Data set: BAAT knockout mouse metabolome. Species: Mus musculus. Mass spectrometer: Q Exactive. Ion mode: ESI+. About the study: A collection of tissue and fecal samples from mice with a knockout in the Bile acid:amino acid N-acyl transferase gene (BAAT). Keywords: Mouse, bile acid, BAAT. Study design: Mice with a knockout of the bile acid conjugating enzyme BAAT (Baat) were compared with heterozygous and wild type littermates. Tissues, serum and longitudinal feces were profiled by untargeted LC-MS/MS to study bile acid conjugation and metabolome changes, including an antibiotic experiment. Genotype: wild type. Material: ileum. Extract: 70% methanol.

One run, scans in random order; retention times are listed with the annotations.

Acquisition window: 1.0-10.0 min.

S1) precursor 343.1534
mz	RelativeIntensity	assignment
55.018	115	C3H3O+
67.054	89	C5H7+
69.070	336	C5H9+
79.054	212	C6H7+
91.054	324	C7H7+
93.070	96	C7H9+
95.049	107	C6H7O+
105.033	999	C7H5O+
105.070	140	C8H9+
117.070	175	C9H9+
119.086	93	C9H11+
129.070	179	C10H9+
131.085	135	C10H11+
141.070	89	C11H9+
143.085	107	C11H11+
147.081	89	C10H11O+ (loss of C10H12O4)
163.075	949	C10H11O2+ (loss of C10H12O3)
169.101	156	C13H13+ (loss of C7H10O5)
Identity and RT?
Composition C20H23O5+; not identified further. Retention 452 s.

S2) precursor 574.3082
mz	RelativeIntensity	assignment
70.065	187	C4H8N+
84.044	179	C4H6NO+
86.096	999	C5H12N+
91.065	484
102.055	240	C4H8NO2+
122.853	55
155.081	120	C7H11N2O2+
173.092	225	C7H13N2O3+
201.087	209	C8H13N2O4+
243.134	333	C11H19N2O4+
296.161	85
443.213	93	C19H31N4O8+ (loss of C6H13NO2)
Which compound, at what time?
C25H44N5O10+; most likely C25H43N5O10 as [M+H]+. No structure assigned. Retention 255 s.
Candidates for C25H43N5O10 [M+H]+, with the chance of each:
  CC(C)CC(NC(=O)C(CCC(=O)O)NC(=O)C(CC(C)C)NC(=O)C(C)NC(=O)C(N)CCC(=O)O)C(=O)O (in silico) 7%
  CCC(C)C(NC(=O)C(CCC(=O)O)NC(=O)C(CC(C)C)NC(=O)C(C)NC(=O)C(N)CCC(=O)O)C(=O)O (in silico) 3%
  none of these 90%

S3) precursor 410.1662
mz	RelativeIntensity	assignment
70.065	35
86.096	30
88.039	48	C3H6NO2+
91.063	58
110.071	999	C5H8N3+
135.100	28
156.077	142	C6H10N3O2+
171.163	28
190.062	53
207.088	46	C9H11N4O2+
249.100	81
277.094	39
295.104	350	C12H15N4O5+ (loss of C5H9NO2)
392.154	55
410.167	114	C17H24N5O7+ (precursor)
Identity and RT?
C17H24N5O7+; most likely C17H23N5O7 as [M+H]+. No structure assigned. Likely class: Polypeptides. Retention 68 s.
Candidates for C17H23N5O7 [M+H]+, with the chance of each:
  CC(=O)NC(CC(=O)O)C(=O)NC(Cc1cnc[nH]1)C(=O)N1CCCC1C(=O)O (in silico) 22%
  none of these 78%

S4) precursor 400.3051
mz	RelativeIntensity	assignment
56.050	103
57.070	127
67.054	39
71.086	80
81.070	32	C6H9+
84.044	812	C4H6NO+
85.101	63	C6H13+
91.067	67
95.086	59	C7H11+
98.060	185	C5H8NO+
109.101	30	C8H13+
116.071	796	C5H10NO2+
130.050	759	C5H8NO3+
144.065	241	C6H10NO3+
145.050	88	C6H9O4+
162.076	999	C6H12NO4+
239.237	42	C16H31O+ (loss of C6H11NO4)
400.307	49	C22H42NO5+ (precursor)
Which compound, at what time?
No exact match. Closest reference: aminoadipic-acid-C12:0, CCCCCCCCCCCC(=O)NC(CCCC(=O)O)C(=O)O ([M+H]+ 344.2431), shifted by +56.0626 (+C4H8). Likely C22H41NO5, observed as [M+H]+. Most simply C4H8 more (longer chain), position undetermined. Retention 509 s.

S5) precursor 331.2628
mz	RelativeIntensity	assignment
55.054	199	C4H7+
67.054	477	C5H7+
69.070	184	C5H9+
79.054	236	C6H7+
81.070	422	C6H9+
83.086	182	C6H11+
91.054	999	C7H7+
91.066	345
93.070	342	C7H9+
95.085	454	C7H11+
105.070	716	C8H9+
107.086	164	C8H11+
117.070	199	C9H9+
119.086	505	C9H11+
131.085	304	C10H11+
133.101	198	C10H13+ (loss of C12H22O2)
145.101	186	C11H13+ (loss of C11H22O2)
331.263	910	C22H35O2+ (precursor)
Annotation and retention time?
Composition C22H35O2+; not identified further. Retention 475 s.

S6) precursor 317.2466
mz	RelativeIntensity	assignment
55.054	401	C4H7+
67.054	690	C5H7+
79.054	328	C6H7+
81.070	633	C6H9+
91.054	975	C7H7+
91.064	319
93.070	478	C7H9+
95.085	439	C7H11+
105.070	999	C8H9+
117.070	519	C9H9+
119.085	547	C9H11+ (loss of C12H22O2)
129.070	399	C10H9+ (loss of C11H24O2)
131.086	860	C10H11+ (loss of C11H22O2)
145.101	559	C11H13+ (loss of C10H20O2)
157.101	280	C12H13+ (loss of C9H20O2)
267.210	299
285.220	506	C20H29O+ (loss of CH4O)
317.247	878	C21H33O2+ (precursor)
Identity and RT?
Composition C21H33O2+; not identified further. Retention 492 s.

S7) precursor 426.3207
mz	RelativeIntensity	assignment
55.054	55
56.050	98
67.054	44
69.070	52
81.070	76	C6H9+
83.085	46	C6H11+
84.044	748	C4H6NO+
93.070	36
95.085	74	C7H11+
98.060	185	C5H8NO+
116.071	708	C5H10NO2+
130.050	641	C5H8NO3+
144.065	199	C6H10NO3+
145.050	72	C6H9O4+
162.076	999	C6H12NO4+
169.026	49
265.252	53	C18H33O+ (loss of C6H11NO4)
426.319	78	C24H44NO5+ (precursor)
Annotation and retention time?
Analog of aminoadipic-acid-C14:0 (CCCCCCCCCCCCCC(=O)NC(CCCC(=O)O)C(=O)O); mass difference +54.0470, +C4H6. Ion C24H44NO5+, neutral C24H43NO5. Retention 516 s.
